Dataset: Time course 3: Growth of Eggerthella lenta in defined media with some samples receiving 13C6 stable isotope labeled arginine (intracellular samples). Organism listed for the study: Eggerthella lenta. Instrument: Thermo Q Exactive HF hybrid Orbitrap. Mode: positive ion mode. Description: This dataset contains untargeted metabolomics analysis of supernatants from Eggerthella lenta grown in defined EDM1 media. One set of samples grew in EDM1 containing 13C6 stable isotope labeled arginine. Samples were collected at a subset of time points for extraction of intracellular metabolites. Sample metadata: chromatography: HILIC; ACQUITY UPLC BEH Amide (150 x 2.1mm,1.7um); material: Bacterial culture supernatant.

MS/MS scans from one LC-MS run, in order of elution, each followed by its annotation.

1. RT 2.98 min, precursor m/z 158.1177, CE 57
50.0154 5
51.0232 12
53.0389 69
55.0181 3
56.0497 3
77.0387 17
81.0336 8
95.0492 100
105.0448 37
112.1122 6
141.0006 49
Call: Composition C8H16NO2+; not identified further.

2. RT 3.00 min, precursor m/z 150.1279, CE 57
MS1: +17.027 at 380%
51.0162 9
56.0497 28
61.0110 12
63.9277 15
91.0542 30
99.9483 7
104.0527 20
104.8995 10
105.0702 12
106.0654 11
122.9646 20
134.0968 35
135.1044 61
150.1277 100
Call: Main product ions: 134.0968 C9H12N+, 91.0542 C7H7+, 56.0497 C3H6N+. Composition C10H16N+; not identified further.

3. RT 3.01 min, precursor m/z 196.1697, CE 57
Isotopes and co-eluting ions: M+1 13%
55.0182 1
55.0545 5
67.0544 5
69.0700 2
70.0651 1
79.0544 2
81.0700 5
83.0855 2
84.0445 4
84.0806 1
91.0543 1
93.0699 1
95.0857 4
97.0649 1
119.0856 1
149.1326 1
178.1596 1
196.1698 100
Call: Likely formula C12H21NO ([M+H]+, ion C12H22NO+).
Possible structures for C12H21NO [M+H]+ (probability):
- 5-[(E)-oct-1-enyl]pyrrolidin-2-one, CCCCCCC=CC1CCC(=O)N1 0.16
- not listed 0.84

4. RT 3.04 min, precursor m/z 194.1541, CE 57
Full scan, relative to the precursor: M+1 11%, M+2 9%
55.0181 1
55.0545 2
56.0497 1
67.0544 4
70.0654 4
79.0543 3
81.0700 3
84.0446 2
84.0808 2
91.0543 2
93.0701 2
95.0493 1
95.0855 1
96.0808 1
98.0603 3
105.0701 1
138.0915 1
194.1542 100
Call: Likely formula C12H19NO ([M+H]+, ion C12H20NO+).
Possible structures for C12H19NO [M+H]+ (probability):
- 1-azatricyclo[7.3.1.05,13]tridecan-2-one, O=C1CCC2CCCC3CCCN1C32 0.15
- 4-methyl-9-azatricyclo[7.3.0.03,5]dodecan-8-one, CC1C2CCC(=O)N3CCCC3CC12 0.06
- C=CCC1CCCC(=O)N2CCCC12 0.05
- not listed 0.74

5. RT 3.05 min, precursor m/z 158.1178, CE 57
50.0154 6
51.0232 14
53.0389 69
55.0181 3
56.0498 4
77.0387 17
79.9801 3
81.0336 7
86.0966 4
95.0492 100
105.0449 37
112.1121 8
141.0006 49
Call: Peaks explained: 112.1121 C7H14N+, 95.0492 C6H7O+, 81.0336 C5H5O+, 77.0387 C6H5+, 53.0389 C4H5+, 51.0232 C4H3+. Composition C8H16NO2+; not identified further.

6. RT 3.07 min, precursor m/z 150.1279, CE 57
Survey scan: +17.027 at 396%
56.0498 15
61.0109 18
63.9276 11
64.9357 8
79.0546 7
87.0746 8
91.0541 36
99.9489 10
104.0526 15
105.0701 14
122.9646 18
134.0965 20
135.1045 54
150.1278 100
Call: Composition C10H16N+; not identified further.

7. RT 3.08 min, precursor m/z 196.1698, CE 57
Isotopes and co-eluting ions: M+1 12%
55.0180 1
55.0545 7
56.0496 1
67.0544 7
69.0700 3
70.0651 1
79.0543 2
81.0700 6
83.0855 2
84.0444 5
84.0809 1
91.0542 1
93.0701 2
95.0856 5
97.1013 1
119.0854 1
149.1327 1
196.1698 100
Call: Likely formula C12H21NO ([M+H]+, ion C12H22NO+).
Possible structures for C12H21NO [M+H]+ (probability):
- 5-[(E)-oct-1-enyl]pyrrolidin-2-one, CCCCCCC=CC1CCC(=O)N1 0.16
- not listed 0.84

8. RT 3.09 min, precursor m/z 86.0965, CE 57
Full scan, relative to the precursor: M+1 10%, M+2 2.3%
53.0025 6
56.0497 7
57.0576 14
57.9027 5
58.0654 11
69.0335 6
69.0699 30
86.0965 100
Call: Assigned ions: 69.0699 C5H9+, 58.0654 C3H8N+, 56.0497 C3H6N+. Composition C5H12N+; not identified further.

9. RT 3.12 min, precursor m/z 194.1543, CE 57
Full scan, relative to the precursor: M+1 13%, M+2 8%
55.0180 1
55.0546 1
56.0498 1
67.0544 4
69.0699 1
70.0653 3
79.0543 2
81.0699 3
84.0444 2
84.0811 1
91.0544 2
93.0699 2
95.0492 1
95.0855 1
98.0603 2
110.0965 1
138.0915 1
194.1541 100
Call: Likely formula C12H19NO ([M+H]+, ion C12H20NO+).
Possible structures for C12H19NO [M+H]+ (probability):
- 1-azatricyclo[7.3.1.05,13]tridecan-2-one, O=C1CCC2CCCC3CCCN1C32 0.15
- 4-methyl-9-azatricyclo[7.3.0.03,5]dodecan-8-one, CC1C2CCC(=O)N3CCCC3CC12 0.06
- C=CCC1CCCC(=O)N2CCCC12 0.05
- not listed 0.74

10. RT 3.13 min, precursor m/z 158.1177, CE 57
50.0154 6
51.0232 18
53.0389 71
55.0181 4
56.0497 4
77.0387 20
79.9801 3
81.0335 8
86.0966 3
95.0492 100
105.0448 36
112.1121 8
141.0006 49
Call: Composition C8H16NO2+; not identified further.

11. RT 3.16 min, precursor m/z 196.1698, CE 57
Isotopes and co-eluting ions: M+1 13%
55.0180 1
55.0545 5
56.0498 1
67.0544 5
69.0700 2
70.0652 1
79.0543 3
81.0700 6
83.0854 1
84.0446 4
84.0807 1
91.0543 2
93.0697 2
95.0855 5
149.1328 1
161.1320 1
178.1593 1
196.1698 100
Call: Likely formula C12H21NO ([M+H]+, ion C12H22NO+).
Possible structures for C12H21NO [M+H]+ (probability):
- 5-[(E)-oct-1-enyl]pyrrolidin-2-one, CCCCCCC=CC1CCC(=O)N1 0.16
- not listed 0.84

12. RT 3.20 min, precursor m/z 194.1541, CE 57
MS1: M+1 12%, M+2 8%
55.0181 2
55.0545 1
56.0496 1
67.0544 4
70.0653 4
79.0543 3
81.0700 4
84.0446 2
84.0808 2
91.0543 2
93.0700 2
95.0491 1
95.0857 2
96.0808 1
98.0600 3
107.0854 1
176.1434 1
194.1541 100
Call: Fragments: 70.0653 C4H8N+, 67.0544 C5H7+. Likely formula C12H19NO ([M+H]+, ion C12H20NO+).
Possible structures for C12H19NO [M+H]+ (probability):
- 1-azatricyclo[7.3.1.05,13]tridecan-2-one, O=C1CCC2CCCC3CCCN1C32 0.15
- 4-methyl-9-azatricyclo[7.3.0.03,5]dodecan-8-one, CC1C2CCC(=O)N3CCCC3CC12 0.06
- C=CCC1CCCC(=O)N2CCCC12 0.05
- not listed 0.74

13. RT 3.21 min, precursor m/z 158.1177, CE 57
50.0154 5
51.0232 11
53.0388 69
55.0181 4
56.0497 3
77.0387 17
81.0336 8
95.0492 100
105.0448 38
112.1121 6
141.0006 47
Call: Composition C8H16NO2+; not identified further.

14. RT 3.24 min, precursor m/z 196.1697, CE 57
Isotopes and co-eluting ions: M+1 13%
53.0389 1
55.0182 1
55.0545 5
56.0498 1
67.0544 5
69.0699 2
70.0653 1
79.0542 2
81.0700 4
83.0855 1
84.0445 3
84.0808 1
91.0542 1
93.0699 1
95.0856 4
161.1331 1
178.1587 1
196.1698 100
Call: Likely formula C12H21NO ([M+H]+, ion C12H22NO+).
Possible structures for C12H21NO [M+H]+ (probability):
- 5-[(E)-oct-1-enyl]pyrrolidin-2-one, CCCCCCC=CC1CCC(=O)N1 0.16
- not listed 0.84

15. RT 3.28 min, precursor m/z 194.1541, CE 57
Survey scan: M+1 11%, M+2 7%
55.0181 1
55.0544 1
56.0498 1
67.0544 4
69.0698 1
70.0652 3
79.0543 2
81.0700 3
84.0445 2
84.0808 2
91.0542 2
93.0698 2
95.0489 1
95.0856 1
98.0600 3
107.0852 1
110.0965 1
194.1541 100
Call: Likely formula C12H19NO ([M+H]+, ion C12H20NO+).
Possible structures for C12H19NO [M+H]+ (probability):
- 1-azatricyclo[7.3.1.05,13]tridecan-2-one, O=C1CCC2CCCC3CCCN1C32 0.15
- 4-methyl-9-azatricyclo[7.3.0.03,5]dodecan-8-one, CC1C2CCC(=O)N3CCCC3CC12 0.06
- C=CCC1CCCC(=O)N2CCCC12 0.05
- not listed 0.74

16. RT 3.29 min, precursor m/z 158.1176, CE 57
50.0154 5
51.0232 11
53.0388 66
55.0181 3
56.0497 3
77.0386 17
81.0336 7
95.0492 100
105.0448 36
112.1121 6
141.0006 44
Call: Main product ions: 112.1121 C7H14N+, 95.0492 C6H7O+, 81.0336 C5H5O+, 77.0386 C6H5+, 53.0388 C4H5+, 51.0232 C4H3+. Composition C8H16NO2+; not identified further.

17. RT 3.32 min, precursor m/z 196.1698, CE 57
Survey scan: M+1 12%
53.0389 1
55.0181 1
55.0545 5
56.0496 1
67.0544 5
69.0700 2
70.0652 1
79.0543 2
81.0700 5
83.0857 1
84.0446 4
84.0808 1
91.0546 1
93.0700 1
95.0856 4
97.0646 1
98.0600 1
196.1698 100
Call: Fragments: 84.0446 C4H6NO+, 81.0700 C6H9+, 67.0544 C5H7+, 55.0545 C4H7+. Likely formula C12H21NO ([M+H]+, ion C12H22NO+).
Possible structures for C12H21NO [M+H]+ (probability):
- 5-[(E)-oct-1-enyl]pyrrolidin-2-one, CCCCCCC=CC1CCC(=O)N1 0.16
- not listed 0.84

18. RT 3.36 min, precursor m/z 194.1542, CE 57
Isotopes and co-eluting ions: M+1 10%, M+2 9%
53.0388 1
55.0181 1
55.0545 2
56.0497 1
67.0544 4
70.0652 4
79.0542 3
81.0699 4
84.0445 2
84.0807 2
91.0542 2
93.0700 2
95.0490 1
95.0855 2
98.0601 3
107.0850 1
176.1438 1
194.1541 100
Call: Fragments: 98.0601 C5H8NO+, 84.0807 C5H10N+, 81.0699 C6H9+, 79.0542 C6H7+, 70.0652 C4H8N+, 67.0544 C5H7+. Likely formula C12H19NO ([M+H]+, ion C12H20NO+).
Possible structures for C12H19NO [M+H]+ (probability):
- 1-azatricyclo[7.3.1.05,13]tridecan-2-one, O=C1CCC2CCCC3CCCN1C32 0.15
- 4-methyl-9-azatricyclo[7.3.0.03,5]dodecan-8-one, CC1C2CCC(=O)N3CCCC3CC12 0.06
- C=CCC1CCCC(=O)N2CCCC12 0.05
- not listed 0.74

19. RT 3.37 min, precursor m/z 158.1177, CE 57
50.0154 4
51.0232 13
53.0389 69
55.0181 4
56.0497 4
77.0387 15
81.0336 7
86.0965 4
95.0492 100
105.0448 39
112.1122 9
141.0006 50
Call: Composition C8H16NO2+; not identified further.

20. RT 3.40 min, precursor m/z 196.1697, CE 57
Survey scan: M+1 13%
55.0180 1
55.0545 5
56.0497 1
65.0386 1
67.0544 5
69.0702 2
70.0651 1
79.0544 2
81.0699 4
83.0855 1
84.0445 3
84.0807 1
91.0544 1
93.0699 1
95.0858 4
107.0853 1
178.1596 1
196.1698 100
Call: Peaks explained: 95.0858 C7H11+, 84.0445 C4H6NO+, 81.0699 C6H9+, 79.0544 C6H7+, 67.0544 C5H7+, 55.0545 C4H7+. Likely formula C12H21NO ([M+H]+, ion C12H22NO+).
Possible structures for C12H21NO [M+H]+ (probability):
- 5-[(E)-oct-1-enyl]pyrrolidin-2-one, CCCCCCC=CC1CCC(=O)N1 0.17
- not listed 0.83

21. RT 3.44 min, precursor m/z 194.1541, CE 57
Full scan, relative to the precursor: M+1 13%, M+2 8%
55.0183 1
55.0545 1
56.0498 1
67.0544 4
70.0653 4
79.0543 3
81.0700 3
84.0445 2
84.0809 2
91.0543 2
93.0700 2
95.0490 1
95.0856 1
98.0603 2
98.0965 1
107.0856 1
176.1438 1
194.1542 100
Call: Peaks explained: 81.0700 C6H9+, 79.0543 C6H7+, 70.0653 C4H8N+, 67.0544 C5H7+. Likely formula C12H19NO ([M+H]+, ion C12H20NO+).
Possible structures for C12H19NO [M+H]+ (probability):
- 1-azatricyclo[7.3.1.05,13]tridecan-2-one, O=C1CCC2CCCC3CCCN1C32 0.15
- 4-methyl-9-azatricyclo[7.3.0.03,5]dodecan-8-one, CC1C2CCC(=O)N3CCCC3CC12 0.06
- C=CCC1CCCC(=O)N2CCCC12 0.05
- not listed 0.74

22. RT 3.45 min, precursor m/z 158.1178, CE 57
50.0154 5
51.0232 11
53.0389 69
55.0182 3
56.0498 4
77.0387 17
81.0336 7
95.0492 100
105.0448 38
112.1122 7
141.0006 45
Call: Composition C8H16NO2+; not identified further.

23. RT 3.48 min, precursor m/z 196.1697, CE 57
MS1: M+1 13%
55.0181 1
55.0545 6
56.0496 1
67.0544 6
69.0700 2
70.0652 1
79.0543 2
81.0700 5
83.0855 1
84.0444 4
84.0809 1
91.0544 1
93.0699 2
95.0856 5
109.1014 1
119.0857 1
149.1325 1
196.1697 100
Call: Likely formula C12H21NO ([M+H]+, ion C12H22NO+).
Possible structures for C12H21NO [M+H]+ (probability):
- 5-[(E)-oct-1-enyl]pyrrolidin-2-one, CCCCCCC=CC1CCC(=O)N1 0.17
- not listed 0.83

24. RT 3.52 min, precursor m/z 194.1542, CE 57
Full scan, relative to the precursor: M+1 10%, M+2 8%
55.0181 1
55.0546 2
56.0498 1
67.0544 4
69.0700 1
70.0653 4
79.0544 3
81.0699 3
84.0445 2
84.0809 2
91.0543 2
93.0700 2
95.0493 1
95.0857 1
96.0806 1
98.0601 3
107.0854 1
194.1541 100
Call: Main product ions: 98.0601 C5H8NO+, 93.0700 C7H9+, 81.0699 C6H9+, 79.0544 C6H7+, 70.0653 C4H8N+, 67.0544 C5H7+. Likely formula C12H19NO ([M+H]+, ion C12H20NO+).
Possible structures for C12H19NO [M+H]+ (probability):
- 1-azatricyclo[7.3.1.05,13]tridecan-2-one, O=C1CCC2CCCC3CCCN1C32 0.15
- 4-methyl-9-azatricyclo[7.3.0.03,5]dodecan-8-one, CC1C2CCC(=O)N3CCCC3CC12 0.06
- C=CCC1CCCC(=O)N2CCCC12 0.05
- not listed 0.74

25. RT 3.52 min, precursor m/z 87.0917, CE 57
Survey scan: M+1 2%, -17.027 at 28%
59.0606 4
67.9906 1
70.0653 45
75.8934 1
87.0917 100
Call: Likely formula C4H10N2 ([M+H]+, ion C4H11N2+).

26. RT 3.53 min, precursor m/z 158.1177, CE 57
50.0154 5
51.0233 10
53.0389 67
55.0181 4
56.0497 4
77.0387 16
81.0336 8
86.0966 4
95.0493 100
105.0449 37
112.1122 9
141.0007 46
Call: Fragments: 95.0493 C6H7O+, 77.0387 C6H5+, 53.0389 C4H5+. Composition C8H16NO2+; not identified further.

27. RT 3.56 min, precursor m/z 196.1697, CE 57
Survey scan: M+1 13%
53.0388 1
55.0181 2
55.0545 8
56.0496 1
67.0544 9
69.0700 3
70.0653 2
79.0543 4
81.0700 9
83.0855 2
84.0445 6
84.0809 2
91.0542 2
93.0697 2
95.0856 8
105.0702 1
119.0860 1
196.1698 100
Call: Likely formula C12H21NO ([M+H]+, ion C12H22NO+).
Possible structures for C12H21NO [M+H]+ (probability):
- 5-[(E)-oct-1-enyl]pyrrolidin-2-one, CCCCCCC=CC1CCC(=O)N1 0.16
- not listed 0.84

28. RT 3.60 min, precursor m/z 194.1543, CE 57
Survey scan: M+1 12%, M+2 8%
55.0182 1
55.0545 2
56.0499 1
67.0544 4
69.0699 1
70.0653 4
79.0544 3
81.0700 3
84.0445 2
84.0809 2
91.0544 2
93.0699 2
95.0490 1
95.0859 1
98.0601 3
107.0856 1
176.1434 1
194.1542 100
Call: Likely formula C12H19NO ([M+H]+, ion C12H20NO+).
Possible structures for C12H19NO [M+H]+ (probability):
- 1-azatricyclo[7.3.1.05,13]tridecan-2-one, O=C1CCC2CCCC3CCCN1C32 0.15
- 4-methyl-9-azatricyclo[7.3.0.03,5]dodecan-8-one, CC1C2CCC(=O)N3CCCC3CC12 0.06
- C=CCC1CCCC(=O)N2CCCC12 0.05
- not listed 0.74

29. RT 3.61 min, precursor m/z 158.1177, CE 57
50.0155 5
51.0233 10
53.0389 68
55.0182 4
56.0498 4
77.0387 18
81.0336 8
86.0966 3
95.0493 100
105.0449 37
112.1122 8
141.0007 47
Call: Assigned ions: 95.0493 C6H7O+, 53.0389 C4H5+. Composition C8H16NO2+; not identified further.
